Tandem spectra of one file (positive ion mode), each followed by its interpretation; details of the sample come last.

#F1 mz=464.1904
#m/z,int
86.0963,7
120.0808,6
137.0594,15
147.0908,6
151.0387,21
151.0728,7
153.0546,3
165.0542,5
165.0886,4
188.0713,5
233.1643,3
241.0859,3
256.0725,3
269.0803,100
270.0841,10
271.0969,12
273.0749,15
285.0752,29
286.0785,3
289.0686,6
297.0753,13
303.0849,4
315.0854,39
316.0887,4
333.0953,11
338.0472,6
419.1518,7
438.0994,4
C23H30NO9+; most likely C23H26O9 as [M+NH4]+. No structure assigned. Observed at 3.9 min.
Peak assignments: 137.0594 C8H9O2+; 151.0387 C8H7O3+; 165.0542 C9H9O3+; 269.0803 C16H13O4+; 271.0969 C16H15O4+; 273.0749 C15H13O5+; 285.0752 C16H13O5+; 315.0854 C17H15O6+; 333.0953 C17H17O7+

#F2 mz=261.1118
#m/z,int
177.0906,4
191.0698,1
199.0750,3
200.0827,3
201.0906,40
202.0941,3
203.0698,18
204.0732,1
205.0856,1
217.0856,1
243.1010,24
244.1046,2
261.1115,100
C15H17O4+; most likely C15H16O4 as [M+H]+. No structure assigned. Observed at 4.0 min.
Peak assignments: 177.0906 C11H13O2+; 199.0750 C13H11O2+; 201.0906 C13H13O2+; 203.0698 C12H11O3+; 243.1010 C15H15O3+; 261.1115 precursor

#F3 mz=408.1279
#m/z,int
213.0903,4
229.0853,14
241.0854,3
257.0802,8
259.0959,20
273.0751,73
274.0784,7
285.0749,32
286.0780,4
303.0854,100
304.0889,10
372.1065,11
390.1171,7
C19H22NO9+; most likely C19H21NO9 as [M+H]+. No structure assigned. Class: Benzene and substituted derivatives. Observed at 4.0 min.
Chance of each structure for C19H21NO9 [M+H]+: COc1cc(O)c(Oc2cc(C)cc(O)c2C(=O)NC(CO)C(=O)O)c(CO)c1 (in silico): 0.20; none of these: 0.80
Peak assignments: 229.0853 C14H13O3+; 257.0802 C15H13O4+; 259.0959 C15H15O4+; 273.0751 C15H13O5+; 285.0749 C16H13O5+; 303.0854 C16H15O6+; 372.1065 C19H18NO7+; 390.1171 C19H20NO8+

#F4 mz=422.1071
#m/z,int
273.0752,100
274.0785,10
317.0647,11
Ion formula C19H20NO10+; adduct and structure open. Class: Benzene and substituted derivatives. Observed at 4.1 min.
Peak assignments: 273.0752 C15H13O5+; 317.0647 C16H13O7+

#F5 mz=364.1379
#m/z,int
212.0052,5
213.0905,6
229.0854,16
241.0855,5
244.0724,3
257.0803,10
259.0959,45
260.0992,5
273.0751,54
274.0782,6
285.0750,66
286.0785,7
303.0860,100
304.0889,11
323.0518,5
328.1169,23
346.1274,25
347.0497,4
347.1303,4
C18H22NO7+; most likely C18H21NO7 as [M+H]+. No structure assigned. Class: Benzene and substituted derivatives. Observed at 4.1 min.
Peak assignments: 213.0905 C14H13O2+; 229.0854 C14H13O3+; 241.0855 C15H13O3+; 257.0803 C15H13O4+; 259.0959 C15H15O4+; 273.0751 C15H13O5+; 285.0750 C16H13O5+; 303.0860 C16H15O6+; 328.1169 C18H18NO5+; 346.1274 C18H20NO6+

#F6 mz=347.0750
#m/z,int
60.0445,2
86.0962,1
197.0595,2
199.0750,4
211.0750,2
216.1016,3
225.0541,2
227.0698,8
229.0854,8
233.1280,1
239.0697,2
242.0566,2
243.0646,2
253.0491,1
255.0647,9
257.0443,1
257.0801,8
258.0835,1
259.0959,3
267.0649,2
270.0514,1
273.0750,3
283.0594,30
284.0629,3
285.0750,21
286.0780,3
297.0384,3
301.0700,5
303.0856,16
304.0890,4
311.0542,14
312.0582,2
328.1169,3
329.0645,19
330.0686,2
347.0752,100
Ion formula C17H15O8+; adduct and structure open. Observed at 4.1 min.
Peak assignments: 197.0595 C13H9O2+; 199.0750 C13H11O2+; 211.0750 C14H11O2+; 225.0541 C14H9O3+; 227.0698 C14H11O3+; 229.0854 C14H13O3+; 239.0697 C15H11O3+; 243.0646 C14H11O4+; 255.0647 C15H11O4+; 257.0443 C14H9O5+; 257.0801 C15H13O4+; 259.0959 C15H15O4+; 267.0649 C16H11O4+; 273.0750 C15H13O5+; 283.0594 C16H11O5+; 285.0750 C16H13O5+; 297.0384 C16H9O6+; 301.0700 C16H13O6+; 303.0856 C16H15O6+; 311.0542 C17H11O6+; 329.0645 C17H13O7+; 347.0752 precursor

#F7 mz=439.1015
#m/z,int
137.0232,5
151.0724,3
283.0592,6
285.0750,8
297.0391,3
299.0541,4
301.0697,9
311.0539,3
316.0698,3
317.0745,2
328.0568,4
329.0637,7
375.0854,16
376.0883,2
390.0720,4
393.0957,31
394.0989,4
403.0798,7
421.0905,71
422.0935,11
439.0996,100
Ion formula C23H19O9+; adduct and structure open. Observed at 4.1 min.
Peak assignments: 137.0232 C7H5O3+; 283.0592 C16H11O5+; 285.0750 C16H13O5+; 299.0541 C16H11O6+; 301.0697 C16H13O6+; 329.0637 C17H13O7+; 375.0854 C22H15O6+; 393.0957 C22H17O7+; 403.0798 C23H15O7+; 421.0905 C23H17O8+; 439.0996 precursor

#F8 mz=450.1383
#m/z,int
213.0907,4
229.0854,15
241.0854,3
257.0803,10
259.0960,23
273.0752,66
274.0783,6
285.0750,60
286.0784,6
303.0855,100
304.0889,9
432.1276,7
Ion formula C21H24NO10+; adduct and structure open. Observed at 4.1 min.
Peak assignments: 229.0854 C14H13O3+; 257.0803 C15H13O4+; 259.0960 C15H15O4+; 273.0752 C15H13O5+; 285.0750 C16H13O5+; 303.0855 C16H15O6+; 432.1276 C21H22NO9+

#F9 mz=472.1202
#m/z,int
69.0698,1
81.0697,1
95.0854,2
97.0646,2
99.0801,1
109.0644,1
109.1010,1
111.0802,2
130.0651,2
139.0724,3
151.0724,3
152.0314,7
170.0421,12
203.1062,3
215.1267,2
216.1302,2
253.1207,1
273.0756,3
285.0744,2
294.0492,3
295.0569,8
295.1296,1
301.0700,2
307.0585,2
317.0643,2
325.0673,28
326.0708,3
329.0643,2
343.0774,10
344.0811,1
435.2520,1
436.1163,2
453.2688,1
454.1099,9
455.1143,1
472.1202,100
C21H23NNaO10+; most likely C21H23NO10 as [M+Na]+. No structure assigned. Observed at 4.1 min.
Peak assignments: 69.0698 C5H9+; 95.0854 C7H11+; 97.0646 C6H9O+; 99.0801 C6H11O+; 109.0644 C7H9O+; 109.1010 C8H13+; 111.0802 C7H11O+; 130.0651 C9H8N+; 139.0724 C6H12NaO2+; 151.0724 C7H12NaO2+; 152.0314 C5H7NNaO3+; 170.0421 C5H9NNaO4+; 203.1062 C13H15O2+; 215.1267 C11H19O4+; 273.0756 C15H13O5+; 285.0744 C16H13O5+; 295.0569 C15H12NaO5+; 295.1296 C17H20NaO3+; 301.0700 C16H13O6+; 307.0585 C18H11O5+; 317.0643 C16H13O7+; 325.0673 C16H14NaO6+; 329.0643 C17H13O7+; 343.0774 C16H16NaO7+; 454.1099 C21H21NNaO9+; 472.1202 precursor

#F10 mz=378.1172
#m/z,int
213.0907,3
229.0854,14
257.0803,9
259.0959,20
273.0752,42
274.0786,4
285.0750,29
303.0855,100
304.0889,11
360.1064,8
Ion formula C18H20NO8+; adduct and structure open. Observed at 4.2 min.
Peak assignments: 229.0854 C14H13O3+; 257.0803 C15H13O4+; 259.0959 C15H15O4+; 273.0752 C15H13O5+; 285.0750 C16H13O5+; 303.0855 C16H15O6+; 360.1064 C18H18NO7+

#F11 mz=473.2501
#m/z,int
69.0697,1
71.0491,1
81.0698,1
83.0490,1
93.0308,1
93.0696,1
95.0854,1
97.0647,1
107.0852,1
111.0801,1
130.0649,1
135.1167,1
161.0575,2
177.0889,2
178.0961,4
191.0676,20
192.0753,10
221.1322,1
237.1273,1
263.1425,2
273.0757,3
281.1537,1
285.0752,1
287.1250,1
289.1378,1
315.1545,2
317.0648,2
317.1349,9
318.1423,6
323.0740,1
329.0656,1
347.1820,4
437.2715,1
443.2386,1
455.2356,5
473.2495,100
C25H38NaO7+; most likely C25H38O7 as [M+Na]+. No structure assigned. Observed at 4.2 min.
Peak assignments: 69.0697 C5H9+; 71.0491 C4H7O+; 81.0698 C6H9+; 83.0490 C5H7O+; 93.0308 C4H6NaO+; 93.0696 C7H9+; 95.0854 C7H11+; 97.0647 C6H9O+; 107.0852 C8H11+; 111.0801 C7H11O+; 135.1167 C10H15+; 161.0575 C8H10NaO2+; 177.0889 C9H14NaO2+; 191.0676 C9H12NaO3+; 221.1322 C17H17+; 237.1273 C17H17O+; 287.1250 C15H20NaO4+; 317.1349 C16H22NaO5+; 318.1423 C16H23NaO5+•; 347.1820 C18H28NaO5+; 443.2386 C24H36NaO6+; 473.2495 precursor

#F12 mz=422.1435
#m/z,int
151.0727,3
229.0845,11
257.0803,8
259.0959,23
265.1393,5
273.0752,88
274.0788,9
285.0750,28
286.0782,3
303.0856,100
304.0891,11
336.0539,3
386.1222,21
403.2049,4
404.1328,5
C20H24NO9+; most likely C20H23NO9 as [M+H]+. No structure assigned. Class: Benzene and substituted derivatives. Observed at 4.2 min.
Chance of each structure for C20H23NO9 [M+H]+: COc1cc(O)c(Oc2cc(C)cc(O)c2C(=O)NC(C(=O)O)C(C)O)c(CO)c1 (in silico): 0.12; none of these: 0.88
Peak assignments: 229.0845 C14H13O3+; 257.0803 C15H13O4+; 259.0959 C15H15O4+; 273.0752 C15H13O5+; 285.0750 C16H13O5+; 303.0856 C16H15O6+; 386.1222 C20H20NO7+; 404.1328 C20H22NO8+

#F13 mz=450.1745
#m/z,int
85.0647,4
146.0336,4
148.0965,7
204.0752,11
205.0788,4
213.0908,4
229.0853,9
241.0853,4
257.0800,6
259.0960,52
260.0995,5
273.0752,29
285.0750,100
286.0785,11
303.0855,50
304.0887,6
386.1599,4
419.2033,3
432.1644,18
C22H28NO9+; most likely C22H27NO9 as [M+H]+. No structure assigned. Observed at 4.3 min.
Peak assignments: 148.0965 C6H14NO3+; 213.0908 C14H13O2+; 229.0853 C14H13O3+; 241.0853 C15H13O3+; 257.0800 C15H13O4+; 259.0960 C15H15O4+; 273.0752 C15H13O5+; 285.0750 C16H13O5+; 303.0855 C16H15O6+; 432.1644 C22H26NO8+

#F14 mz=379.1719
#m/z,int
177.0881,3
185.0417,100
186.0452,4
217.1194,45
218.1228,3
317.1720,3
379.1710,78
C18H28NaO7+; most likely C18H28O7 as [M+Na]+. No structure assigned. Observed at 4.4 min.
Chance of each structure for C18H28O7 [M+Na]+: C=CC1(C)CCCC(C)=C1CC(=O)OC1OC(CO)C(O)C(O)C1O: 0.10; none of these: 0.90
Peak assignments: 185.0417 C6H10NaO5+; 217.1194 C12H18NaO2+; 379.1710 precursor

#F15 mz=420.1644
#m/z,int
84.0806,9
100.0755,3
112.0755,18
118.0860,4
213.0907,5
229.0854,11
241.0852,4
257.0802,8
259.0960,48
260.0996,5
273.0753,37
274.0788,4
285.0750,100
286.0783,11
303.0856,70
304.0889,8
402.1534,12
C21H26NO8+; most likely C21H25NO8 as [M+H]+. No structure assigned. Class: Benzene and substituted derivatives. Observed at 4.5 min.
Chance of each structure for C21H25NO8 [M+H]+: COc1cc(O)c(Oc2cc(C)cc(O)c2C(=O)NC(C(=O)O)C(C)C)c(CO)c1 (in silico): 0.16; none of these: 0.84
Peak assignments: 84.0806 C5H10N+; 112.0755 C6H10NO+; 118.0860 C5H12NO2+; 213.0907 C14H13O2+; 229.0854 C14H13O3+; 241.0852 C15H13O3+; 257.0802 C15H13O4+; 259.0960 C15H15O4+; 273.0753 C15H13O5+; 285.0750 C16H13O5+; 303.0856 C16H15O6+; 402.1534 C21H24NO7+

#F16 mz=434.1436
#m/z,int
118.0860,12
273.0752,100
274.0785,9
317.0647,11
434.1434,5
Tentative composition C21H24NO9+. Observed at 4.5 min.
Peak assignments: 118.0860 C5H12NO2+; 273.0752 C15H13O5+; 317.0647 C16H13O7+; 434.1434 precursor

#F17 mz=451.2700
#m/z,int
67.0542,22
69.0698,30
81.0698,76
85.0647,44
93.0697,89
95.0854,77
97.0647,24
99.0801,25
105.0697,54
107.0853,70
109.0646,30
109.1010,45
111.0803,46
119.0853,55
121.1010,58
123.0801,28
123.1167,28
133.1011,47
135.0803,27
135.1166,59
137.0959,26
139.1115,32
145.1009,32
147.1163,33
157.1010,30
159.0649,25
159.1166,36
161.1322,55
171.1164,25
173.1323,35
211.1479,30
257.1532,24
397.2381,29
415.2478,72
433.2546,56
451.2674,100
C25H39O7+; most likely C25H38O7 as [M+H]+. No structure assigned. Observed at 4.5 min.
Peak assignments: 67.0542 C5H7+; 69.0698 C5H9+; 81.0698 C6H9+; 85.0647 C5H9O+; 93.0697 C7H9+; 95.0854 C7H11+; 97.0647 C6H9O+; 99.0801 C6H11O+; 105.0697 C8H9+; 107.0853 C8H11+; 109.0646 C7H9O+; 109.1010 C8H13+; 111.0803 C7H11O+; 119.0853 C9H11+; 123.0801 C8H11O+; 123.1167 C9H15+; 133.1011 C10H13+; 135.0803 C9H11O+; 135.1166 C10H15+; 137.0959 C9H13O+; 139.1115 C9H15O+; 145.1009 C11H13+; 147.1163 C11H15+; 157.1010 C12H13+; 159.0649 C7H11O4+; 159.1166 C12H15+; 161.1322 C12H17+; 171.1164 C13H15+; 173.1323 C13H17+; 211.1479 C16H19+; 257.1532 C17H21O2+; 415.2478 C25H35O5+; 451.2674 precursor

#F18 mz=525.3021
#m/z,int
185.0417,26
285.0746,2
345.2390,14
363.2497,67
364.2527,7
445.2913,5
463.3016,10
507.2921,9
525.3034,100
C26H46NaO9+; most likely C26H46O9 as [M+Na]+. No structure assigned. Class: Prenol lipids. Observed at 4.7 min.
Peak assignments: 185.0417 C6H10NaO5+; 345.2390 C20H34NaO3+; 363.2497 C20H36NaO4+; 445.2913 C25H42NaO5+; 463.3016 C25H44NaO6+; 507.2921 C26H44NaO8+; 525.3034 precursor

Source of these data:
Species: Alternaria
Instrument: Q Exactive
Study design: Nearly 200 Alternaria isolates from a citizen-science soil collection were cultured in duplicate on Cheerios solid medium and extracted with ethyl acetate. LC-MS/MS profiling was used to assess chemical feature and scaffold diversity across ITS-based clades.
Extract: ethyl acetate
Time: 3 weeks
Method: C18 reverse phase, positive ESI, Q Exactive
Material: fungal culture extract
Data set: Chemical and Genetic Fungal Diversity
